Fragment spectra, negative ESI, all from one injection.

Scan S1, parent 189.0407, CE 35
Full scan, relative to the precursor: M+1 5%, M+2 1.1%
86.000;16,
99.008;53 [C4H3O3- loss of C3H6O3],
100.933;19,
100.953;37,
129.019;100 [C5H5O4- loss of C2H4O2],
144.897;18,
144.958;15,
160.892;13,
174.016;21 [C6H6O6-•],
189.039;38 [precursor]
Best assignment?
Composition C7H9O6-; not identified further. Estimated probability 0.99. RT = 153 s

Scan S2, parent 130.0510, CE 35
61.988;13,
88.040;100 [C3H6NO2- loss of C2H2O],
130.050;8 [precursor]
What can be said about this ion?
Composition C5H8NO3-; not identified further. Estimated probability 0.99. RT = 155 s

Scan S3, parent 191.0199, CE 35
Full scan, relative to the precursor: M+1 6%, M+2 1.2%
85.029;22 [C4H5O2- loss of C2H2O5],
87.008;41 [C3H3O3- loss of C3H4O4],
102.948;28,
111.008;100 [C5H3O3- loss of CH4O4],
129.019;4 [C5H5O4- loss of CH2O3],
146.938;7,
191.019;12 [precursor]
Identity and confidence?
[M-H]-, C6H8O7, O=C(O)CC(O)(CC(=O)O)C(=O)O, Citric acid [level 2] No standard was run, so an isomer is possible. Class: Carboxylic acids and derivatives. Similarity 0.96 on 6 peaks. RT = 156 s

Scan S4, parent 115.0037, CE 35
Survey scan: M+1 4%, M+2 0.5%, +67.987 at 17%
71.013;100 [C3H3O2- loss of CO2],
82.954;4,
85.935;4,
97.931;68,
115.003;28 [precursor]
Identity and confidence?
Composition C4H3O4-; not identified further. May be an in-source fragment. Estimated probability 0.97. RT = 156 s

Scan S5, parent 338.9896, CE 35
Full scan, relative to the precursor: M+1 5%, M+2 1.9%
78.958;43 [O3P-],
96.969;100 [H2O4P-],
138.979;4 [C2H4O5P-],
150.979;4,
158.925;7,
176.935;5,
241.011;13 [C6H10O8P- loss of H3PO4],
338.987;14 [precursor]
Identity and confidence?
Ion C6H13O12P2-, likely [M-H]- of C6H14O12P2; structure open. Likely class: Organooxygen compounds. Estimated probability 0.99. RT = 156 s.
Ranked candidates for C6H14O12P2 [M-H]-: Fosfructose, O=P(O)(O)OCC1OC(O)(COP(=O)(O)O)C(O)C1O 0.30 | 1,6-di-O-phosphono-fructose, O=C(COP(=O)(O)O)C(O)C(O)C(O)COP(=O)(O)O 0.14 | Fructose 2,6-bisphosphate, O=P(O)(O)OCC1OC(CO)(OP(=O)(O)O)C(O)C1O 0.13 | other 0.43

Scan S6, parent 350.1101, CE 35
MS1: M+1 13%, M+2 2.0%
87.008;100 [C3H3O3-],
98.060;21 [C5H8NO-],
100.040;3,
170.045;17 [C7H8NO4- loss of C6H12O6]
What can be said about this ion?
Ion C13H20NO10-, likely [M-H]- of C13H21NO10; structure open. Likely class: Organooxygen compounds. Estimated probability 0.96. RT = 157 s.
Ranked candidates for C13H21NO10 [M-H]-: N-Acetyl-9-O-acetylneuraminic acid, CC(=O)NC1C(O)CC(O)(C(=O)O)OC1C(O)C(O)COC(C)=O 0.47 | 7-O-Acetyl-N-acetylneuraminic acid, CC(=O)NC1C(O)CC(O)(C(=O)O)OC1C(OC(C)=O)C(O)CO 0.10 | CC(=O)NC(C(O)CC(=O)C(=O)O)C(O)C(O)C(O)COC(C)=O 0.05 | CC(=O)NC1C(O)CC(O)(C(=O)O)OC1C(O)C(CO)OC(C)=O 0.04 | CC(=O)NC1C(OC(C)=O)CC(O)(C(=O)O)OC1C(O)C(O)CO 0.03 | other 0.31

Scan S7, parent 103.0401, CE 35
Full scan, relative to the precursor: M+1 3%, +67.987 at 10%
64.913;14,
70.932;14,
73.029;100 [C3H5O2- loss of CH2O],
75.008;28 [C2H3O3- loss of C2H4],
97.045;13,
99.867;13,
103.039;69 [precursor]
What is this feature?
Ion C4H7O3-, likely [M-H]- of C4H8O3; structure open. Estimated probability 0.96. RT = 157 s.
Ranked candidates for C4H8O3 [M-H]-: Ethoxyacetic acid, CCOCC(=O)O 0.30 | 3-Hydroxyisobutyric acid, CC(CO)C(=O)O 0.11 | other 0.59

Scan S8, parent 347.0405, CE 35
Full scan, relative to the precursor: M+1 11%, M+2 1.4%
78.958;100 [O3P- metaphosphate],
92.025;4 [C4H2N3-],
96.969;43 [H2O4P- dihydrogen phosphate],
135.030;28 [C5H3N4O- (piece *n1cnc2c(=O)[nH]cnc21)],
138.979;2 [C2H4O5P-],
150.979;5 [C3H4O5P- loss of C7H8N4O3],
211.000;7 [C5H8O7P- (piece *C1OC(COP(=O)(O)O)C(O)C1O)],
347.038;41 [precursor]
Annotation?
Neutral formula C10H13N4O8P ([M-H]-); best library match Inosine-5'-monophosphate, SMILES O=c1[nH]cnc2c1ncn2C1OC(COP(=O)(O)O)C(O)C1O. Compound class: Nucleosides, nucleotides, and analogues > Purine nucleotides. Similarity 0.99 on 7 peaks. RT = 159 s

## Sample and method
Source: Homo sapiens
MS platform: Thermo Fusion Tribrid Orbitrap
Run details: treatment: none (non-IBD control); material: colon biopsy; clinical group: non-IBD control; chromatography: Reversed phase; ACQUITY UPLC CSH C18 (100 x 1 mm, 1.7 um); sample source: Biopsy
Title: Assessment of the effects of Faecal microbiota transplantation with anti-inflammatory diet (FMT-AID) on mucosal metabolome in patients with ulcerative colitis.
